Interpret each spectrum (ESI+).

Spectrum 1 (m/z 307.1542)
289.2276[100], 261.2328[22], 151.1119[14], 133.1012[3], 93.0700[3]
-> Unknown. It comes off at 504 s.

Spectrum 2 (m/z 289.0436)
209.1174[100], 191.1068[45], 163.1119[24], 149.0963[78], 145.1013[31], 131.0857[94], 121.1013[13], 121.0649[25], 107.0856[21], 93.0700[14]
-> Ion C12H18BrO3+, likely [M+H]+ of C12H17BrO3; structure open. Confidence 0.97. It comes off at 504 s.
Fragment ions: 93.0700: C7H9+ loss of C5H9BrO3; 107.0856: C8H11+ loss of C4H7BrO3; 121.0649: C8H9O+ loss of C4H9BrO2; 131.0857: C10H11+ loss of C2H7BrO3; 149.0963: C10H13O+ loss of C2H5BrO2; 163.1119: C11H15O+ loss of CH3BrO2; 191.1068: C12H15O2+ loss of H3BrO; 209.1174: C12H17O3+ loss of HBr

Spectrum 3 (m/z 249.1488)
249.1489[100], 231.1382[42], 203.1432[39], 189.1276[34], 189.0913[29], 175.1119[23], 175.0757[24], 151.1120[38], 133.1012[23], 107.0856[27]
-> Ion formula C15H21O3+; adduct and structure open. Confidence 1.00. It comes off at 507 s.
Fragment ions: 107.0856: C8H11+ loss of C7H10O3; 151.1120: C10H15O+ loss of C5H6O2; 175.0757: C11H11O2+ loss of C4H10O; 175.1119: C12H15O+ loss of C3H6O2; 189.0913: C12H13O2+ loss of C3H8O; 189.1276: C13H17O+ loss of C2H4O2; 203.1432: C14H19O+ loss of CH2O2; 231.1382: C15H19O2+ loss of H2O; 249.1489: C15H21O3+ precursor

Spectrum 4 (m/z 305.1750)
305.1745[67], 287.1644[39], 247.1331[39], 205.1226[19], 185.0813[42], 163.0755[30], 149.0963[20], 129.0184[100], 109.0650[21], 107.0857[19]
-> Ion formula C18H25O4+; adduct and structure open. Confidence 1.00. It comes off at 508 s.
Fragment ions: 107.0857: C8H11+ loss of C10H14O4; 109.0650: C7H9O+ loss of C11H16O3; 129.0184: C5H5O4+ loss of C13H20; 149.0963: C10H13O+ loss of C8H12O3; 163.0755: C10H11O2+ loss of C8H14O2; 185.0813: C9H13O4+ loss of C9H12; 205.1226: C13H17O2+ loss of C5H8O2; 247.1331: C15H19O3+ loss of C3H6O; 287.1644: C18H23O3+ loss of H2O; 305.1745: C18H25O4+ precursor

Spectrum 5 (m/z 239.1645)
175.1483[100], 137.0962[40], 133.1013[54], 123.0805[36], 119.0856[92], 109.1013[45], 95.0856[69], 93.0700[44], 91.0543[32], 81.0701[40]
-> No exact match. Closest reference: Brassylic acid, O=C(O)CCCCCCCCCCCC(=O)O ([M+H-H2O]+ 227.1642), shifted by +12.0000 (+C). 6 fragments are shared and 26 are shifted. That gives C14H23O3+. Treat the relationship as a lead only. It comes off at 509 s.
Fragment ions: 81.0701: C6H9+ loss of C8H14O3; 91.0543: C7H7+ loss of C7H16O3; 93.0700: C7H9+ loss of C7H14O3; 95.0856: C7H11+ loss of C7H12O3; 109.1013: C8H13+ loss of C6H10O3; 119.0856: C9H11+ loss of C5H12O3; 123.0805: C8H11O+ loss of C6H12O2; 137.0962: C9H13O+ loss of C5H10O2; 175.1483: C13H19+ loss of CH2O2 + H2O

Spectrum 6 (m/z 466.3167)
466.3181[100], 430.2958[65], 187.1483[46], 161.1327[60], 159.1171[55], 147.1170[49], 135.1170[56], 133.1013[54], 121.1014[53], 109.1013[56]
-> Ion formula C26H44NO6+; adduct and structure open. Confidence 1.00. It comes off at 510 s.
Fragment ions: 109.1013: C8H13+; 135.1170: C10H15+; 147.1170: C11H15+; 159.1171: C12H15+; 161.1327: C12H17+; 187.1483: C14H19+; 430.2958: C26H40NO4+ loss of 2 H2O; 466.3181: C26H44NO6+ precursor

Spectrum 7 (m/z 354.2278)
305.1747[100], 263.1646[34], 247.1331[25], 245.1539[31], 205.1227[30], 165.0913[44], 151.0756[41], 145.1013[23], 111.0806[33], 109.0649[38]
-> Ion C19H32NO5+, likely [M+NH4]+ of C19H28O5; structure open. Confidence 0.98. It comes off at 511 s.
Fragment ions: 109.0649: C7H9O+; 111.0806: C7H11O+; 151.0756: C9H11O2+; 165.0913: C10H13O2+ loss of C9H19NO3; 205.1227: C13H17O2+ loss of C6H15NO3; 245.1539: C16H21O2+ loss of C3H11NO3; 263.1646: C16H23O3+ loss of C3H9NO2; 305.1747: C18H25O4+ loss of CH7NO

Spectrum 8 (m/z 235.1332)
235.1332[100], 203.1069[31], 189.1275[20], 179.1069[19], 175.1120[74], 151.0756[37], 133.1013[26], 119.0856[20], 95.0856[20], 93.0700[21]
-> Ion formula C14H19O3+; adduct and structure open. Confidence 1.00. It comes off at 512 s.
Fragment ions: 93.0700: C7H9+ loss of C7H10O3; 95.0856: C7H11+ loss of C7H8O3; 119.0856: C9H11+ loss of C5H8O3; 151.0756: C9H11O2+ loss of C5H8O; 175.1120: C12H15O+ loss of C2H4O2; 179.1069: C11H15O2+ loss of C3H4O; 189.1275: C13H17O+ loss of CH2O2; 203.1069: C13H15O2+ loss of CH4O; 235.1332: C14H19O3+ precursor

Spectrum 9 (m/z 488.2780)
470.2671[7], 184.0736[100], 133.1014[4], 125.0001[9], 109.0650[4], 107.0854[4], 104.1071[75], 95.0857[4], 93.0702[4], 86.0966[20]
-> [M+H]+ of LPC 16:4, C24H42NO7P (rule-based lipid annotation). It comes off at 512 s.
Fragment ions: 86.0966: C5H12N+; 93.0702: C7H9+; 104.1071: C5H14NO+; 107.0854: C8H11+; 125.0001: C2H6O4P+; 184.0736: C5H15NO4P+; 470.2671: C24H41NO6P+ loss of H2O

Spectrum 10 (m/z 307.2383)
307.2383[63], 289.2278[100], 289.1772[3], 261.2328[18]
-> Ion formula C18H31N2O2+; adduct and structure open. Confidence 0.99. It comes off at 514 s.
Fragment ions: 261.2328: C17H29N2+ loss of CH2O2; 289.2278: C18H29N2O+ loss of H2O; 307.2383: C18H31N2O2+ precursor

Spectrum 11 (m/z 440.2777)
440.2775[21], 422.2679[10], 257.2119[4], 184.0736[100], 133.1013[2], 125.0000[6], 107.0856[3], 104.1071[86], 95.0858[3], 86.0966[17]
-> Level 3: LPC 12:0 | C20H42NO7P | [M+H]+. It comes off at 514 s.
Fragment ions: 86.0966: C5H12N+; 104.1071: C5H14NO+; 125.0000: C2H6O4P+; 184.0736: C5H15NO4P+; 422.2679: C20H41NO6P+ loss of H2O; 440.2775: C20H43NO7P+ precursor

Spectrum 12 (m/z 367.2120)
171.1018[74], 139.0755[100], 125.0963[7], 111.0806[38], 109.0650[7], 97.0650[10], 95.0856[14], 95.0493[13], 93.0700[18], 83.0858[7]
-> Ion formula C20H31O6+; adduct and structure open. Confidence 1.00. It comes off at 514 s.
Fragment ions: 83.0858: C6H11+; 93.0700: C7H9+; 95.0493: C6H7O+; 95.0856: C7H11+; 97.0650: C6H9O+; 109.0650: C7H9O+; 111.0806: C7H11O+; 125.0963: C8H13O+; 139.0755: C8H11O2+; 171.1018: C9H15O3+ loss of C11H16O3

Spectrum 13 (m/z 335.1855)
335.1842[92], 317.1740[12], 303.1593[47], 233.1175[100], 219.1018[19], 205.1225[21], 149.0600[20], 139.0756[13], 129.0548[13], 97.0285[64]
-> Ion formula C19H27O5+; adduct and structure open. Confidence 1.00. It comes off at 515 s.
Fragment ions: 97.0285: C5H5O2+; 129.0548: C6H9O3+; 139.0756: C8H11O2+ loss of C11H16O3; 149.0600: C9H9O2+ loss of C10H18O3; 205.1225: C13H17O2+ loss of C6H10O3; 219.1018: C13H15O3+ loss of C6H12O2; 233.1175: C14H17O3+ loss of C5H10O2; 303.1593: C18H23O4+ loss of CH4O; 335.1842: C19H27O5+ precursor

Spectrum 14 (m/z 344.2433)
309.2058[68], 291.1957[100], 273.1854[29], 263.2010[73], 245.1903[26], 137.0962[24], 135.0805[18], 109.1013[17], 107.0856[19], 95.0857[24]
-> Ion formula C18H34NO5+; adduct and structure open. Confidence 1.00. It comes off at 516 s.
Fragment ions: 95.0857: C7H11+; 107.0856: C8H11+; 109.1013: C8H13+; 135.0805: C9H11O+; 137.0962: C9H13O+; 245.1903: C17H25O+ loss of CH9NO4; 263.2010: C17H27O2+ loss of CH7NO3; 273.1854: C18H25O2+ loss of H9NO3; 291.1957: C18H27O3+ loss of 2 H2O + NH3; 309.2058: C18H29O4+ loss of H2O + NH3

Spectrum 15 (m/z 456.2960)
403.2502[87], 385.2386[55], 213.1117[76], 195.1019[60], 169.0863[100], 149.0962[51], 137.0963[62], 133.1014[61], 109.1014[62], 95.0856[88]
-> Ion C24H42NO7+, likely [M+NH4]+ of C24H38O7; structure open. Confidence 0.98. It comes off at 517 s.
Fragment ions: 95.0856: C7H11+; 109.1014: C8H13+; 137.0963: C9H13O+; 149.0962: C10H13O+; 169.0863: C9H13O3+; 195.1019: C11H15O3+; 213.1117: C11H17O4+; 385.2386: C24H33O4+ loss of H9NO3

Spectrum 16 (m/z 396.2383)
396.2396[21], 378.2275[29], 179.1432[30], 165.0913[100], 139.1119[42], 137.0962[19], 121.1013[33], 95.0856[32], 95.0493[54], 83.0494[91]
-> Ion formula C21H34NO6+; adduct and structure open. Confidence 1.00. It comes off at 517 s.
Fragment ions: 83.0494: C5H7O+; 95.0493: C6H7O+; 95.0856: C7H11+; 137.0962: C9H13O+; 139.1119: C9H15O+; 165.0913: C10H13O2+; 179.1432: C12H19O+; 378.2275: C21H32NO5+ loss of H2O; 396.2396: C21H34NO6+ precursor

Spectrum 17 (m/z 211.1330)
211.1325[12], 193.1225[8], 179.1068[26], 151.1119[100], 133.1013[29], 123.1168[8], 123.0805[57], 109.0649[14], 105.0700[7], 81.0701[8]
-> Ion C12H19O3+, likely [M+H]+ of C12H18O3; structure open. Confidence 0.88. It comes off at 518 s.
Possible structures for C12H18O3 [M+H]+ (probability): Jasmonic acid, CCC=CCC1C(=O)CCC1CC(=O)O 21%; CCCc1oc(CCC(=O)O)c(C)c1C (in silico) 9%; other 70%
Fragment ions: 81.0701: C6H9+ loss of C6H10O3; 105.0700: C8H9+ loss of C4H10O3; 109.0649: C7H9O+ loss of C5H10O2; 123.0805: C8H11O+ loss of C4H8O2; 123.1168: C9H15+ loss of C3H4O3; 151.1119: C10H15O+ loss of C2H4O2; 179.1068: C11H15O2+ loss of CH4O; 193.1225: C12H17O2+ loss of H2O; 211.1325: C12H19O3+ precursor

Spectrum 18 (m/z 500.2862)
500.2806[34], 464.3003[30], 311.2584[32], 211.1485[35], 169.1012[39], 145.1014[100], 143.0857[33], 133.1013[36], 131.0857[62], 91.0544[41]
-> Ion C25H42NO9+, likely [M+NH4]+ of C25H38O9; structure open. Confidence 0.99. It comes off at 518 s.
Fragment ions: 91.0544: C7H7+; 131.0857: C10H11+; 143.0857: C11H11+; 169.1012: C13H13+; 211.1485: C16H19+; 311.2584: C19H35O3+ loss of C6H7NO6; 500.2806: C25H42NO9+ precursor

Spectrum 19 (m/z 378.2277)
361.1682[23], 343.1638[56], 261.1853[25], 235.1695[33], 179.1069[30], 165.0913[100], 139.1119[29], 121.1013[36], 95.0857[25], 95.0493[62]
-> Ion formula C21H32NO5+; adduct and structure open. Confidence 0.91. It comes off at 519 s.
Fragment ions: 95.0493: C6H7O+; 95.0857: C7H11+; 139.1119: C9H15O+; 165.0913: C10H13O2+; 179.1069: C11H15O2+ loss of C10H17NO3; 235.1695: C15H23O2+ loss of C6H9NO3; 261.1853: C17H25O2+ loss of C4H7NO3

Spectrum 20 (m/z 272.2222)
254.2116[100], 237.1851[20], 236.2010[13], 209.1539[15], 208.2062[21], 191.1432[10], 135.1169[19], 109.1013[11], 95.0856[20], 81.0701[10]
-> Ion C15H30NO3+, likely [M+H]+ of C15H29NO3; structure open. Confidence 0.96. It comes off at 519 s.
Possible structures for C15H29NO3 [M+H]+ (probability): 15-amino-15-oxopentadecanoic acid, NC(=O)CCCCCCCCCCCCCC(=O)O (in silico) 16%; other 84%
Fragment ions: 81.0701: C6H9+ loss of C9H21NO3; 95.0856: C7H11+ loss of C8H19NO3; 109.1013: C8H13+ loss of C7H17NO3; 135.1169: C10H15+ loss of C5H15NO3; 191.1432: C13H19O+ loss of C2H11NO2; 208.2062: C14H26N+ loss of CH2O2 + H2O; 209.1539: C13H21O2+ loss of C2H9NO; 236.2010: C15H26NO+ loss of 2 H2O; 237.1851: C15H25O2+ loss of H2O + NH3; 254.2116: C15H28NO2+ loss of H2O

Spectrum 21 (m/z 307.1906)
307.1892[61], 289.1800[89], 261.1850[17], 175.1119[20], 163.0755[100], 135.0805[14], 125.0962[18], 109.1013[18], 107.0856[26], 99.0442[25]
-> Ion formula C18H27O4+; adduct and structure open. Confidence 1.00. It comes off at 520 s.
Fragment ions: 99.0442: C5H7O2+; 107.0856: C8H11+; 109.1013: C8H13+ loss of C10H14O4; 125.0962: C8H13O+ loss of C10H14O3; 135.0805: C9H11O+ loss of C9H16O3; 163.0755: C10H11O2+ loss of C8H16O2; 175.1119: C12H15O+ loss of C6H12O3; 261.1850: C17H25O2+ loss of CH2O2; 289.1800: C18H25O3+ loss of H2O; 307.1892: C18H27O4+ precursor

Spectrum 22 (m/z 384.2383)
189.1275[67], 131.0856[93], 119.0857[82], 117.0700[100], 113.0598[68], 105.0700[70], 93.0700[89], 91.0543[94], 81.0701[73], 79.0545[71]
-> Ion C20H34NO6+, likely [M+NH4]+ of C20H30O6; structure open. Confidence 0.98. It comes off at 521 s.
Fragment ions: 79.0545: C6H7+; 81.0701: C6H9+; 91.0543: C7H7+; 93.0700: C7H9+; 105.0700: C8H9+; 113.0598: C6H9O2+; 117.0700: C9H9+; 119.0857: C9H11+; 131.0856: C10H11+; 189.1275: C13H17O+ loss of C7H17NO5

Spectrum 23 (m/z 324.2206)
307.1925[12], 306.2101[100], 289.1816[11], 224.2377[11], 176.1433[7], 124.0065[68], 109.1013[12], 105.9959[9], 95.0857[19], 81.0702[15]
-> Ion C15H34NO4S+, likely [M+H]+ of C15H33NO4S; structure open. Likely class: Organic sulfonic acids and derivatives. Confidence 0.95. It comes off at 522 s.
Possible structures for C15H33NO4S [M+H]+ (probability): CCCCCCCCCCCCC(O)C(N)CS(=O)(=O)O (in silico) 13%; CC(C)CCCCCCCCCC(O)C(N)CS(=O)(=O)O (in silico) 3%; other 84%
Fragment ions: 81.0702: C6H9+; 95.0857: C7H11+; 105.9959: C2H4NO2S+; 109.1013: C8H13+; 124.0065: C2H6NO3S+; 176.1433: C12H18N+ loss of C3H16O4S; 224.2377: C15H30N+ loss of H4O4S; 306.2101: C15H32NO3S+ loss of H2O

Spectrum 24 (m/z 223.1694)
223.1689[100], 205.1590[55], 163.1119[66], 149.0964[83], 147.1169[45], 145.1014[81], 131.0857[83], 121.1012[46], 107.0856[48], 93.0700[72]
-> Ion formula C14H23O2+; adduct and structure open. Confidence 1.00. It comes off at 523 s.
Fragment ions: 93.0700: C7H9+ loss of C7H14O2; 107.0856: C8H11+ loss of C6H12O2; 147.1169: C11H15+ loss of C3H8O2; 149.0964: C10H13O+ loss of C4H10O; 163.1119: C11H15O+ loss of C3H8O; 205.1590: C14H21O+ loss of H2O; 223.1689: C14H23O2+ precursor

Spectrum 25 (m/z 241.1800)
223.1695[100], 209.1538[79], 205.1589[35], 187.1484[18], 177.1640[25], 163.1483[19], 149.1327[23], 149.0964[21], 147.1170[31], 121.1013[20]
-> Level 3: related to FA 18:2;O, with -C4H8 (-56.0626 Da). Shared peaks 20, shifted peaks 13. Ion C14H25O3+, neutral C14H24O3. The scaffold is a hypothesis. It comes off at 523 s.
Fragment ions: 147.1170: C11H15+ loss of C3H10O3; 149.1327: C11H17+ loss of C3H8O3; 163.1483: C12H19+ loss of C2H6O3; 177.1640: C13H21+ loss of CH2O2 + H2O; 187.1484: C14H19+ loss of 3 H2O; 205.1589: C14H21O+ loss of 2 H2O; 209.1538: C13H21O2+ loss of CH4O; 223.1695: C14H23O2+ loss of H2O

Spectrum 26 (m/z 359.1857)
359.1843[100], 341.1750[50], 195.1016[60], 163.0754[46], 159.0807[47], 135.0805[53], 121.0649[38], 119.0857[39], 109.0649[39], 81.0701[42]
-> Ion formula C21H27O5+; adduct and structure open. Confidence 1.00. It comes off at 523 s.
Fragment ions: 81.0701: C6H9+; 109.0649: C7H9O+; 119.0857: C9H11+; 121.0649: C8H9O+; 135.0805: C9H11O+; 159.0807: C11H11O+; 163.0754: C10H11O2+ loss of C11H16O3; 195.1016: C11H15O3+ loss of C10H12O2; 341.1750: C21H25O4+ loss of H2O; 359.1843: C21H27O5+ precursor

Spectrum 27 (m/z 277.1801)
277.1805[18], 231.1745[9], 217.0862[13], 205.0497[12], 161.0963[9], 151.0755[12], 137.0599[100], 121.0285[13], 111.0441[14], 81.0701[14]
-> Ion formula C17H25O3+; adduct and structure open. Confidence 1.00. It comes off at 524 s.
Fragment ions: 81.0701: C6H9+ loss of C11H16O3; 111.0441: C6H7O2+ loss of C11H18O; 121.0285: C7H5O2+ loss of C10H20O; 137.0599: C8H9O2+ loss of C9H16O; 151.0755: C9H11O2+ loss of C8H14O; 161.0963: C11H13O+ loss of C6H12O2; 231.1745: C16H23O+ loss of CH2O2; 277.1805: C17H25O3+ precursor

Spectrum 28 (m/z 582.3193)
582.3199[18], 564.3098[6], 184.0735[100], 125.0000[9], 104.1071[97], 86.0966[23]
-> Ion formula probably C30H49NO8P+. Likely class: Glycerophospholipids. Confidence 0.76. It comes off at 527 s.
Fragment ions: 86.0966: C5H12N+; 104.1071: C5H14NO+; 125.0000: C2H6O4P+; 184.0735: C5H15NO4P+; 564.3098: C30H47NO7P+ loss of H2O; 582.3199: C30H49NO8P+ precursor

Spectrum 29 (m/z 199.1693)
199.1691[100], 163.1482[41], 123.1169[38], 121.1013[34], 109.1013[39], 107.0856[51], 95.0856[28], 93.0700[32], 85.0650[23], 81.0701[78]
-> Ion formula C12H23O2+; adduct and structure open. Confidence 1.00. It comes off at 528 s.
Fragment ions: 81.0701: C6H9+ loss of C6H14O2; 85.0650: C5H9O+ loss of C7H14O; 93.0700: C7H9+ loss of C5H14O2; 95.0856: C7H11+ loss of C5H12O2; 107.0856: C8H11+ loss of C4H12O2; 109.1013: C8H13+ loss of C4H10O2; 123.1169: C9H15+ loss of C3H8O2; 163.1482: C12H19+ loss of 2 H2O; 199.1691: C12H23O2+ precursor

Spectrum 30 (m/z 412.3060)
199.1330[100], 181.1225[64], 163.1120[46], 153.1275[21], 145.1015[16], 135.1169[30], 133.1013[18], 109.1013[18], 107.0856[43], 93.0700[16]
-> Ion formula C23H42NO5+; adduct and structure open. Confidence 0.98. It comes off at 529 s.
Fragment ions: 93.0700: C7H9+; 107.0856: C8H11+; 109.1013: C8H13+; 135.1169: C10H15+; 153.1275: C10H17O+; 163.1120: C11H15O+; 181.1225: C11H17O2+; 199.1330: C11H19O3+

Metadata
Source given for the study: Ocean Environmental Samples
Mass spectrometer: Q Exactive
Setting: ocean, CCE P2107 cruise
Method: Q Exactive
Project: 220420 CCEP2107JA EnvMetabOrbi
Tags: Ocean
